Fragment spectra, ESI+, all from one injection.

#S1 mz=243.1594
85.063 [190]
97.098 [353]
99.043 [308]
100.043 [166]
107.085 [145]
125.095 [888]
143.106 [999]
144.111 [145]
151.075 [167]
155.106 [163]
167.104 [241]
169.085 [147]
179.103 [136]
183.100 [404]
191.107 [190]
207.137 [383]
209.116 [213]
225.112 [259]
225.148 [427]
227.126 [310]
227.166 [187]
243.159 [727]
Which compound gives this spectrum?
Best ion formula, uncertain: C13H23O4+. RT 2.9 min.

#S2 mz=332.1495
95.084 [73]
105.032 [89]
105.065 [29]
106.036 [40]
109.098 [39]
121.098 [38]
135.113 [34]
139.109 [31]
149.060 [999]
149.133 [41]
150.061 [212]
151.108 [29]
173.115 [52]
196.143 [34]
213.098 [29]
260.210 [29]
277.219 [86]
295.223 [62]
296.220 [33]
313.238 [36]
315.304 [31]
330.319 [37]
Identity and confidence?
Ion formula C18H22NO5+; adduct and structure open. RT 5.4 min.

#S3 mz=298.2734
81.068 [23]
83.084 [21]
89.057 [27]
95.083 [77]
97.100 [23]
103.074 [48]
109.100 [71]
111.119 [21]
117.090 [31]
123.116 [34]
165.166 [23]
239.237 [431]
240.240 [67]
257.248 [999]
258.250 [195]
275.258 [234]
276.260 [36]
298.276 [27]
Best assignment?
Fragments: 257.248 C16H33O2+, 239.237 C16H31O+, 109.100 C8H13+. Ion formula C18H36NO2+; adduct and structure open. RT 7.7 min.

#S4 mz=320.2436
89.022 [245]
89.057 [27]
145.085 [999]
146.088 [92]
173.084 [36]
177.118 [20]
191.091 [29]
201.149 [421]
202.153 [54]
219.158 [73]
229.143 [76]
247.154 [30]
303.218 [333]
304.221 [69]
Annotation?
Assigned ions: 201.149 C11H21O3+, 145.085 C7H13O3+, 89.022 C3H5O3+. C16H34NO5+; most likely C16H30O5 as [M+NH4]+. No structure assigned. RT 6.8 min.

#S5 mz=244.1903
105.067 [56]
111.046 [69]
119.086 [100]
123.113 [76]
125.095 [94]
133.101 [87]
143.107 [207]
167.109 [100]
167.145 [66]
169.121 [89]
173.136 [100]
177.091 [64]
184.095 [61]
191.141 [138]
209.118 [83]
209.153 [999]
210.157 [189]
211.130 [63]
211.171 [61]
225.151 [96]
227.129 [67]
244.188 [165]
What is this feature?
Main product ions: 209.153 C13H21O2+, 169.121 C10H17O2+, 119.086 C9H11+. Ion formula C13H26NO3+; adduct and structure open. RT 3.5 min.

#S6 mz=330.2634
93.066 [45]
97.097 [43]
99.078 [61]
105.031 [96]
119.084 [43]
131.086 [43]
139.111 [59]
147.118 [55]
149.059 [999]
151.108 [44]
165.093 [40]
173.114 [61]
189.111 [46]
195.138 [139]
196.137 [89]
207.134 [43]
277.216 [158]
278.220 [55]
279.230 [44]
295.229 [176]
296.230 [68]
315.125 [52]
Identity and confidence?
Fragments: 277.216 C18H29O2+, 189.111 C9H17O4+, 149.059 C9H9O2+, 139.111 C9H15O+. Ion formula C18H36NO4+; adduct and structure open. RT 5.4 min.

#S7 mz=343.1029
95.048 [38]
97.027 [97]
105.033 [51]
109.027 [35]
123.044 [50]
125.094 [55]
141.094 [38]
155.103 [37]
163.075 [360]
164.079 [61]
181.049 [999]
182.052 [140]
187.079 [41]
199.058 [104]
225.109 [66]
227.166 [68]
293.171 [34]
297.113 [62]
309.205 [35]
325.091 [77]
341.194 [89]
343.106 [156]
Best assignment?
Ion formula C15H19O9+; adduct and structure open. RT 2.9 min.

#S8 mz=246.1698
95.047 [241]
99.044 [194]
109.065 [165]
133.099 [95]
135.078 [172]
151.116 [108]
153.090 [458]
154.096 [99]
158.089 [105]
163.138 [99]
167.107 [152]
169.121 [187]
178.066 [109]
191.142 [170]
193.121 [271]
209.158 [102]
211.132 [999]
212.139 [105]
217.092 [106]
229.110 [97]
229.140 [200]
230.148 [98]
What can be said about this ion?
Ion formula C12H24NO4+; adduct and structure open. RT 2.2 min.

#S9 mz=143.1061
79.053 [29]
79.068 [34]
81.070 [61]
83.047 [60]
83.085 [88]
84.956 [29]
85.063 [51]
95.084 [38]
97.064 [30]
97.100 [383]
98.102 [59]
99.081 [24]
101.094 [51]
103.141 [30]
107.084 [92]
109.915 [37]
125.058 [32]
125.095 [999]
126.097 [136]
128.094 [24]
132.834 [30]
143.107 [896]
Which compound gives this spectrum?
C8H15O2+; most likely C8H14O2 as [M+H]+. No structure assigned. Class: Lactones. RT 2.7 min.
Ranked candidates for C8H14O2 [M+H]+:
  CCCC1CCCC(=O)O1, p=21%
  gamma-Octanolactone, CCCCC1CCC(=O)O1, p=12%
  none of these, p=67%

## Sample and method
Organism: Homo sapiens
Mass spectrometer: maXis
Preparation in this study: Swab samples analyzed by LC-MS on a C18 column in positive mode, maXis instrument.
Sample: material: skin swab, ear; method: C18 column, positive mode, maXis
Data set: Surferbiome London
MassIVE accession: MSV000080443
